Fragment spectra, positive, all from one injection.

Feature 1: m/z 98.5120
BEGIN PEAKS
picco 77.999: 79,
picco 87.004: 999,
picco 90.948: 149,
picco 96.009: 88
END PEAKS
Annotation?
Unassigned. It comes off at 1.7 min.

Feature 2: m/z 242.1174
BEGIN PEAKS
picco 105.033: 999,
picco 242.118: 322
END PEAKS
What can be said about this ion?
Ion formula C15H16NO2+; adduct and structure open. Confidence 0.99. It comes off at 3.5 min.
Fragment ions: m/z 105.033 C7H5O+ | m/z 242.118 C15H16NO2+ precursor

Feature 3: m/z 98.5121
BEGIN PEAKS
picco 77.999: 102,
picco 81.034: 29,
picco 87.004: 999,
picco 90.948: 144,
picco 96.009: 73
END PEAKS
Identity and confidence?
Unassigned. It comes off at 0.6 min.

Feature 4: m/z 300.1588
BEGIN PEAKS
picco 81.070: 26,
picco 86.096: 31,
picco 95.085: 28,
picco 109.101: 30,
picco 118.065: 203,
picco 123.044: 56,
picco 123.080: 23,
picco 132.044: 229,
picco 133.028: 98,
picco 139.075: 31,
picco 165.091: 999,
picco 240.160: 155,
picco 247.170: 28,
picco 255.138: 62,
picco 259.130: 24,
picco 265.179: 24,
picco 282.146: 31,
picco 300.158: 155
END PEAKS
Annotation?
Ion formula C18H22NO3+; adduct and structure open. Confidence 1.00. It comes off at 3.1 min.
Fragment ions: m/z 118.065 C8H8N+ | m/z 123.044 C7H7O2+ | m/z 132.044 C8H6NO+ | m/z 133.028 C8H5O2+ | m/z 165.091 C10H13O2+ | m/z 255.138 C17H19O2+ loss of CH3NO | m/z 300.158 C18H22NO3+ precursor

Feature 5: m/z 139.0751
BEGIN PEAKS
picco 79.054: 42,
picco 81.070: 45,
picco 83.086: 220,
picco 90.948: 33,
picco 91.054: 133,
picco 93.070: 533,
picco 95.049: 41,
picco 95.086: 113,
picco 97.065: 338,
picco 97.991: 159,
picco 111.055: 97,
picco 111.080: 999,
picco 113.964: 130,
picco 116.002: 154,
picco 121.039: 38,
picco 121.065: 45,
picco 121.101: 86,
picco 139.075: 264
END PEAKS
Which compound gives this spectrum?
Ion formula C8H11O2+; adduct and structure open. Confidence 1.00. It comes off at 2.8 min.
Fragment ions: m/z 79.054 C6H7+ loss of C2H4O2 | m/z 81.070 C6H9+ loss of C2H2O2 | m/z 83.086 C6H11+ loss of C2O2 | m/z 91.054 C7H7+ loss of CH4O2 | m/z 93.070 C7H9+ loss of CH2O2 | m/z 95.049 C6H7O+ loss of C2H4O | m/z 95.086 C7H11+ loss of CO2 | m/z 97.065 C6H9O+ loss of C2H2O | m/z 111.080 C7H11O+ loss of CO | m/z 121.065 C8H9O+ loss of H2O | m/z 139.075 C8H11O2+ precursor

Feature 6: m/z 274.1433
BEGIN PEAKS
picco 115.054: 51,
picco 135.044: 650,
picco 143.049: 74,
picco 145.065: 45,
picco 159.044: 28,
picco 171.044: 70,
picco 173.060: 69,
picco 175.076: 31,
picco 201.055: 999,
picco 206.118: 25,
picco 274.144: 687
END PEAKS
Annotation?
Piperlonguminine, C16H19NO3, [M+H]+, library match (level 2). SMILES CC(C)CNC(=O)C=CC=Cc1ccc2c(c1)OCO2. Compound class: Benzodioxoles. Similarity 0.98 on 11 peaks. It comes off at 4.1 min.
Fragment ions: m/z 115.054 C9H7+ | m/z 135.044 C8H7O2+ | m/z 143.049 C10H7O+ | m/z 145.065 C10H9O+ | m/z 159.044 C10H7O2+ | m/z 171.044 C11H7O2+ | m/z 173.060 C11H9O2+ (*C=CC=Cc1ccc2c(c1)OCO2) | m/z 175.076 C11H11O2+ (*C=CC=Cc1ccc2c(c1)OCO2) | m/z 201.055 C12H9O3+ (*C(=O)C=CC=Cc1ccc2c(c1)OCO2) | m/z 206.118 C12H16NO2+ loss of C4H4O | m/z 274.144 C16H20NO3+ precursor

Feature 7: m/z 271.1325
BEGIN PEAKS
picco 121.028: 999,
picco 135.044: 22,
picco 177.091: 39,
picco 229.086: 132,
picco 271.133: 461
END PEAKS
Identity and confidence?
Ion formula C17H19O3+; adduct and structure open. Confidence 0.99. It comes off at 3.8 min.
Fragment ions: m/z 121.028 C7H5O2+ | m/z 229.086 C14H13O3+ loss of C3H6 | m/z 271.133 C17H19O3+ precursor

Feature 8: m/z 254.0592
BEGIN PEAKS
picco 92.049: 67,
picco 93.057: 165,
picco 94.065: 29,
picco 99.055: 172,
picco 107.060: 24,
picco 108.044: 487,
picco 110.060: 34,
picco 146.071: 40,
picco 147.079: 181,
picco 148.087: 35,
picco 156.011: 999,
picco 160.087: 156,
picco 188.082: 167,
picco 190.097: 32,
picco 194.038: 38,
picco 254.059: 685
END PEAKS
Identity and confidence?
Likely formula C10H11N3O3S ([M+H]+, ion C10H12N3O3S+). Class: Benzene and substituted derivatives. Confidence 1.00. It comes off at 2.4 min.
Fragment ions: m/z 92.049 C6H6N+ | m/z 93.057 C6H7N+• | m/z 99.055 C4H7N2O+ | m/z 108.044 C6H6NO+ | m/z 146.071 C8H8N3+ | m/z 147.079 C8H9N3+• | m/z 156.011 C6H6NO2S+ loss of C4H6N2O | m/z 160.087 C9H10N3+ loss of CH2O3S | m/z 188.082 C10H10N3O+ loss of H2O2S | m/z 254.059 C10H12N3O3S+ precursor

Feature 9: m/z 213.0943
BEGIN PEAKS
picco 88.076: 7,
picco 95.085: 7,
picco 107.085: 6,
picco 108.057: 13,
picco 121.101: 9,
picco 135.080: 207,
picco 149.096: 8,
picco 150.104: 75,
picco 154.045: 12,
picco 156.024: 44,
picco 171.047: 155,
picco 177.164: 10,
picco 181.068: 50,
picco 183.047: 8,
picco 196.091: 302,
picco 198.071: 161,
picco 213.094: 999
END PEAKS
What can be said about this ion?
Likely formula C11H16O2S ([M+H]+, ion C11H17O2S+). Confidence 0.98. It comes off at 2.7 min.
Fragment ions: m/z 135.080 C9H11O+ loss of C2H6OS | m/z 150.104 C10H14O+• | m/z 156.024 C7H8O2S+• | m/z 171.047 C8H11O2S+ loss of C3H6 | m/z 181.068 C10H13OS+ loss of CH4O | m/z 196.091 C11H16OS+• | m/z 198.071 C10H14O2S+• | m/z 213.094 C11H17O2S+ precursor

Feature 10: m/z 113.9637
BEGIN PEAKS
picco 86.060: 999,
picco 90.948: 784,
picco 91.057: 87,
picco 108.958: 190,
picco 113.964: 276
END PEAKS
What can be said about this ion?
Unknown. It comes off at 0.7 min.

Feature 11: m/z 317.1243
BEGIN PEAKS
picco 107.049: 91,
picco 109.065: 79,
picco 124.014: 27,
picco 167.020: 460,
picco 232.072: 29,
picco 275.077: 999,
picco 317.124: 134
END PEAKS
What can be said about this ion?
Likely formula C15H16N4O4 ([M+H]+, ion C15H17N4O4+). Confidence 0.95. It comes off at 2.2 min.
Fragment ions: m/z 107.049 C7H7O+ | m/z 109.065 C7H9O+ | m/z 167.020 C5H3N4O3+ | m/z 275.077 C12H11N4O4+ loss of C3H6 | m/z 317.124 C15H17N4O4+ precursor

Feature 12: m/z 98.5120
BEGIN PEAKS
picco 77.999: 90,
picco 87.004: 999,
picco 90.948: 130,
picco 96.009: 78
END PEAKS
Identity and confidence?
Unassigned. It comes off at 0.7 min.

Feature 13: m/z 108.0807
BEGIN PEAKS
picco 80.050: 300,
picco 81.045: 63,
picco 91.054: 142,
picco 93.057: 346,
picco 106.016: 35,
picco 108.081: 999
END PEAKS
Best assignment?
Ion formula C7H10N+; adduct and structure open. Confidence 1.00. It comes off at 2.9 min.
Fragment ions: m/z 80.050 C5H6N+ loss of C2H4 | m/z 91.054 C7H7+ loss of NH3 | m/z 93.057 C6H7N+• | m/z 108.081 C7H10N+ precursor

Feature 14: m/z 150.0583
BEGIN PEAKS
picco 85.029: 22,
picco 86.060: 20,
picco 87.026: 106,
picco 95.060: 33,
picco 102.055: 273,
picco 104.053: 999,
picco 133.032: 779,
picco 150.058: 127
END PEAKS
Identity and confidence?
[M+H]+ of C5H11NO2S: Methionine, CSCCC(N)C(=O)O. Class: Carboxylic acids and derivatives. Confidence 0.91. It comes off at 0.4 min.
Fragment ions: m/z 87.026 C4H7S+ loss of CH5NO2 | m/z 102.055 C4H8NO2+ loss of CH4S | m/z 104.053 C4H10NS+ loss of CH2O2 | m/z 133.032 C5H9O2S+ loss of NH3 | m/z 150.058 C5H12NO2S+ precursor
Ranked candidates for C5H11NO2S [M+H]+: Methionine, CSCCC(N)C(=O)O (0.91) | not listed (0.09)

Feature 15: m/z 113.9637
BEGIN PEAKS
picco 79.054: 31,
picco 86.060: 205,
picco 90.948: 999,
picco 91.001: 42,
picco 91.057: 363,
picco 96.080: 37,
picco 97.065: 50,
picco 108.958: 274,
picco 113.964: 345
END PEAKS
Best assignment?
Not annotated. It comes off at 1.6 min.

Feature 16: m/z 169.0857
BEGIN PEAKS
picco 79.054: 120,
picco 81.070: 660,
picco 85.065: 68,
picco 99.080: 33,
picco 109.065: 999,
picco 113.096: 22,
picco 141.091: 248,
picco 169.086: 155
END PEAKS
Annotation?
Ion formula C9H13O3+; adduct and structure open. Confidence 1.00. It comes off at 2.7 min.
Fragment ions: m/z 79.054 C6H7+ loss of C3H6O3 | m/z 81.070 C6H9+ loss of C3H4O3 | m/z 85.065 C5H9O+ loss of C4H4O2 | m/z 109.065 C7H9O+ loss of C2H4O2 | m/z 141.091 C8H13O2+ loss of CO | m/z 169.086 C9H13O3+ precursor

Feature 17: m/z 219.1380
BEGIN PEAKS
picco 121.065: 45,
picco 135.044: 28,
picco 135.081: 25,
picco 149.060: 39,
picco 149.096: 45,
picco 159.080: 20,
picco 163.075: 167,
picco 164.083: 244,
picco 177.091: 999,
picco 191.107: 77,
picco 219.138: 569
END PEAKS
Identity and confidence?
Ion formula C14H19O2+; adduct and structure open. Confidence 0.99. It comes off at 3.2 min.
Fragment ions: m/z 121.065 C8H9O+ loss of C6H10O | m/z 149.096 C10H13O+ loss of C4H6O | m/z 163.075 C10H11O2+ loss of C4H8 | m/z 164.083 C10H12O2+• | m/z 177.091 C11H13O2+ loss of C3H6 | m/z 191.107 C12H15O2+ loss of C2H4 | m/z 219.138 C14H19O2+ precursor
Ranked candidates for C14H18O2 [M+H]+: 2,2,7,7-tetramethyl-3,6-dihydrofuro[3,2-g][1]benzofuran, CC1(C)Cc2ccc3c(c2O1)OC(C)(C)C3 (0.12) | 3,8-dimethyl-2,3,4,7,8,9-hexahydropyrano[2,3-g]chromene, CC1COc2cc3c(cc2C1)OCC(C)C3 (0.05) | 2,2-dimethyl-7-(2-methylprop-2-enoxy)-3H-1-benzofuran, C=C(C)COc1cccc2c1OC(C)(C)C2 (0.04) | not listed (0.79)

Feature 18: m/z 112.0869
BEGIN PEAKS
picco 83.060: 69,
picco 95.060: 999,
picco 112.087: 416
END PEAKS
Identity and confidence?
[M+H]+ of C5H9N3: Histamine, NCCc1c[nH]cn1. Class: Organonitrogen compounds. Confidence 0.97. It comes off at 0.4 min.
Fragment ions: m/z 83.060 C4H7N2+ loss of CH3N | m/z 95.060 C5H7N2+ loss of NH3 | m/z 112.087 C5H10N3+ precursor
Ranked candidates for C5H9N3 [M+H]+: Histamine, NCCc1c[nH]cn1 (0.97) | not listed (0.03)

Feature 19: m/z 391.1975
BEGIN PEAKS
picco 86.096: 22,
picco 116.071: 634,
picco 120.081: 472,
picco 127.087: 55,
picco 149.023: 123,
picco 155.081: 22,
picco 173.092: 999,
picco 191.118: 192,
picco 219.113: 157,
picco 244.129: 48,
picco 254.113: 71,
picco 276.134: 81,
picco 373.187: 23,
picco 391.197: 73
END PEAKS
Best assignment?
Likely formula C19H26N4O5 ([M+H]+, ion C19H27N4O5+). Class: Polypeptides. Confidence 1.00. It comes off at 1.7 min.
Fragment ions: m/z 116.071 C5H10NO2+ | m/z 120.081 C8H10N+ | m/z 127.087 C6H11N2O+ | m/z 149.023 C8H5O3+ | m/z 173.092 C7H13N2O3+ | m/z 191.118 C11H15N2O+ | m/z 219.113 C12H15N2O2+ | m/z 244.129 C10H18N3O4+ | m/z 254.113 C11H16N3O4+ | m/z 276.134 C14H18N3O3+ | m/z 391.197 C19H27N4O5+ precursor
Ranked candidates for C19H26N4O5 [M+H]+: CC(NC(=O)C(N)Cc1ccccc1)C(=O)NCC(=O)N1CCCC1C(=O)O (in silico) (0.22) | not listed (0.78)

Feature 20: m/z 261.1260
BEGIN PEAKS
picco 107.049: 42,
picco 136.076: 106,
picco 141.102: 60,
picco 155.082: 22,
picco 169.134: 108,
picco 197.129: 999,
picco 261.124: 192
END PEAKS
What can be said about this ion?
Likely formula C11H20N2O3S ([M+H]+, ion C11H21N2O3S+). Class: Carboxylic acids and derivatives. Confidence 0.96. It comes off at 1.2 min.
Fragment ions: m/z 107.049 C7H7O+ | m/z 136.076 C8H10NO+ | m/z 141.102 C7H13N2O+ | m/z 169.134 C9H17N2O+ loss of C2H4O2S | m/z 197.129 C10H17N2O2+ loss of CH4OS | m/z 261.124 C11H21N2O3S+ precursor

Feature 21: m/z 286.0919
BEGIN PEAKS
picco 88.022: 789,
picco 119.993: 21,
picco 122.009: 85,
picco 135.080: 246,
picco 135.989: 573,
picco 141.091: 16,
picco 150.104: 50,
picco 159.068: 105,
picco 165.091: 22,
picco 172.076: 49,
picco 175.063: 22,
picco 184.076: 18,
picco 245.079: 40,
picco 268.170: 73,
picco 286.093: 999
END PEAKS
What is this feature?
Unassigned. It comes off at 3.6 min.

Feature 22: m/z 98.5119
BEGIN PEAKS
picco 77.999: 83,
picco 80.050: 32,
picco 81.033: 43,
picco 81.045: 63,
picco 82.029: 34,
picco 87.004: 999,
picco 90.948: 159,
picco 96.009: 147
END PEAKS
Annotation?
Unknown. It comes off at 4.1 min.

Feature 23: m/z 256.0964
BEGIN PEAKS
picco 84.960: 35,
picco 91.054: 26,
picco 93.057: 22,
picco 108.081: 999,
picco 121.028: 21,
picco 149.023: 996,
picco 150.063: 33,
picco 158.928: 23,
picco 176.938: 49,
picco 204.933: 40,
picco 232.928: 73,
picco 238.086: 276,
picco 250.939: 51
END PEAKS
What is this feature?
Likely formula C15H13NO3 ([M+H]+, ion C15H14NO3+). Confidence 1.00. It comes off at 2.9 min.
Fragment ions: m/z 108.081 C7H10N+ | m/z 149.023 C8H5O3+ | m/z 238.086 C15H12NO2+ loss of H2O
Ranked candidates for C15H13NO3 [M+H]+: N-m-Tolylphthalamic acid, Cc1cccc(NC(=O)c2ccccc2C(=O)O)c1 (0.09) | 2-[(4-methylphenyl)carbamoyl]benzoic acid, Cc1ccc(NC(=O)c2ccccc2C(=O)O)cc1 (0.05) | not listed (0.86)

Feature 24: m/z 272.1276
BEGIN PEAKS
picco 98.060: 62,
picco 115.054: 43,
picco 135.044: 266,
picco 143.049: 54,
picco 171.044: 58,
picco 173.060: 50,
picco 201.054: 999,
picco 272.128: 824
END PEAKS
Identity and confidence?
C16H17NO3, seen as [M+H]+. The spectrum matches Piperyline, O=C(C=CC=Cc1ccc2c(c1)OCO2)N1CCCC1 (MSI level 2). Class: Organoheterocyclic compounds / Benzodioxoles. It comes off at 3.9 min.
Fragment ions: m/z 98.060 C5H8NO+ (*C(=O)N1CCCC1) | m/z 115.054 C9H7+ | m/z 135.044 C8H7O2+ | m/z 143.049 C10H7O+ | m/z 171.044 C11H7O2+ | m/z 173.060 C11H9O2+ (*C=CC=Cc1ccc2c(c1)OCO2) | m/z 201.054 C12H9O3+ (*C(=O)C=CC=Cc1ccc2c(c1)OCO2) | m/z 272.128 C16H18NO3+ precursor

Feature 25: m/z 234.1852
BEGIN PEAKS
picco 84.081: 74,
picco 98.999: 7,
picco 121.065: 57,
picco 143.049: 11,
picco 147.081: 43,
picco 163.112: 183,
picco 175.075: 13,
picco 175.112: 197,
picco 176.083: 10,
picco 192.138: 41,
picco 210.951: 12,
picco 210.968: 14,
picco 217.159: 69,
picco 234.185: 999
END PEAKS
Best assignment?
Likely formula C15H23NO ([M+H]+, ion C15H24NO+). Confidence 0.98. It comes off at 2.5 min.
Fragment ions: m/z 84.081 C5H10N+ | m/z 121.065 C8H9O+ | m/z 147.081 C10H11O+ loss of C5H13N | m/z 163.112 C11H15O+ loss of C4H9N | m/z 175.112 C12H15O+ loss of C3H9N | m/z 192.138 C12H18NO+ loss of C3H6 | m/z 217.159 C15H21O+ loss of NH3 | m/z 234.185 C15H24NO+ precursor

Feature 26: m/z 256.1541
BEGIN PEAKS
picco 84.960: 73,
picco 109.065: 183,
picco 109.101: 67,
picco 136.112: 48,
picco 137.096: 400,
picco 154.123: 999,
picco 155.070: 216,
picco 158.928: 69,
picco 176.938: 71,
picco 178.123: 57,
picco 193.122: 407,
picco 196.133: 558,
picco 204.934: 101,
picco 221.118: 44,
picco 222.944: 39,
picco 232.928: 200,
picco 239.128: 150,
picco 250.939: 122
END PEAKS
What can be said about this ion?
Ion formula C13H22NO4+; adduct and structure open. Confidence 0.92. It comes off at 2.6 min.
Fragment ions: m/z 109.065 C7H9O+ | m/z 109.101 C8H13+ | m/z 136.112 C9H14N+ | m/z 137.096 C9H13O+ | m/z 154.123 C9H16NO+ | m/z 155.070 C8H11O3+ | m/z 178.123 C11H16NO+ loss of C2H6O3 | m/z 193.122 C12H17O2+ loss of CH5NO2 | m/z 196.133 C11H18NO2+ loss of C2H4O2 | m/z 221.118 C13H17O3+ loss of H2O + NH3 | m/z 239.128 C13H19O4+ loss of NH3

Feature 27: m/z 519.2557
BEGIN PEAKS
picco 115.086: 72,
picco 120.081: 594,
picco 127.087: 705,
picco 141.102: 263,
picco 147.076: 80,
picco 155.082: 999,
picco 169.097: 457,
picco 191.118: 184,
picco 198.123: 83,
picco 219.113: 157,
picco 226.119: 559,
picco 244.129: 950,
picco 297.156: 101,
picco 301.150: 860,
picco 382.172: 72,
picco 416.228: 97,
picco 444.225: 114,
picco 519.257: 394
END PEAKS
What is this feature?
Likely formula C24H34N6O7 ([M+H]+, ion C24H35N6O7+). Class: Polypeptides. Confidence 0.99. It comes off at 1.6 min.
Fragment ions: m/z 115.086 C5H11N2O+ | m/z 120.081 C8H10N+ | m/z 127.087 C6H11N2O+ | m/z 141.102 C7H13N2O+ | m/z 147.076 C5H11N2O3+ | m/z 155.082 C7H11N2O2+ | m/z 169.097 C8H13N2O2+ | m/z 191.118 C11H15N2O+ | m/z 198.123 C9H16N3O2+ | m/z 219.113 C12H15N2O2+ | m/z 226.119 C10H16N3O3+ | m/z 244.129 C10H18N3O4+ | m/z 297.156 C13H21N4O4+ | m/z 301.150 C12H21N4O5+ | m/z 382.172 C16H24N5O6+ | m/z 416.228 C21H30N5O4+ | m/z 444.225 C22H30N5O5+ loss of C2H5NO2 | m/z 519.257 C24H35N6O7+ precursor
Ranked candidates for C24H34N6O7 [M+H]+: CC(NC(=O)C(N)Cc1ccccc1)C(=O)NCC(=O)N1CCCC1C(=O)NC(C)C(=O)NCC(=O)O (in silico) (0.22) | not listed (0.78)

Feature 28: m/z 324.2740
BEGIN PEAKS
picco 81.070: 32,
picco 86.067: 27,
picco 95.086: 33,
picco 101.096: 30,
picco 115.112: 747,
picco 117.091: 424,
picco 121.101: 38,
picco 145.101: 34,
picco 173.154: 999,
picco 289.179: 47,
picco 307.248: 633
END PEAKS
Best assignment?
Likely formula C16H34O5 ([M+NH4]+, ion C16H38NO5+). Class: Organooxygen compounds. Confidence 0.99. It comes off at 4.2 min.
Fragment ions: m/z 115.112 C7H15O+ | m/z 117.091 C6H13O2+ | m/z 173.154 C10H21O2+ | m/z 307.248 C16H35O5+ loss of NH3
Ranked candidates for C16H34O5 [M+NH4]+: CCCCOCC(C)OCC(C)OCC(C)OCC(C)O (0.45) | 3-[3-[3-(3-butoxypropoxy)propoxy]propoxy]propan-1-ol, CCCCOCCCOCCCOCCCOCCCO (0.16) | 2-[2-[2-(2-butoxypropoxy)propoxy]propoxy]propan-1-ol, CCCCOC(C)COC(C)COC(C)COC(C)CO (0.04) | not listed (0.35)

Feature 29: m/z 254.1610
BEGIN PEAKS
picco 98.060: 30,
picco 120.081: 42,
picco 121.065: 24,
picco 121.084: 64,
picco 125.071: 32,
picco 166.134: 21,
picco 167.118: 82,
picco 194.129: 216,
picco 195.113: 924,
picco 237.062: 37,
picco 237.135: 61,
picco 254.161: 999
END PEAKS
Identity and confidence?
Ion formula C11H20N5O2+; adduct and structure open. Confidence 1.00. It comes off at 0.5 min.
Fragment ions: m/z 120.081 C8H10N+ | m/z 167.118 C9H15N2O+ loss of C2H5N3O | m/z 194.129 C10H16N3O+ loss of CH4N2O | m/z 195.113 C10H15N2O2+ loss of CH5N3 | m/z 237.135 C11H17N4O2+ loss of NH3 | m/z 254.161 C11H20N5O2+ precursor

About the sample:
Organism or sample type: Homo sapiens
Acquired on: Q Exactive
Material: tooth powder
Clinical group: no disease reported
Extract: methanol-water (1:1)
Method: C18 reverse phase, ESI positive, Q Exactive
Title: phase2 1000 teeth
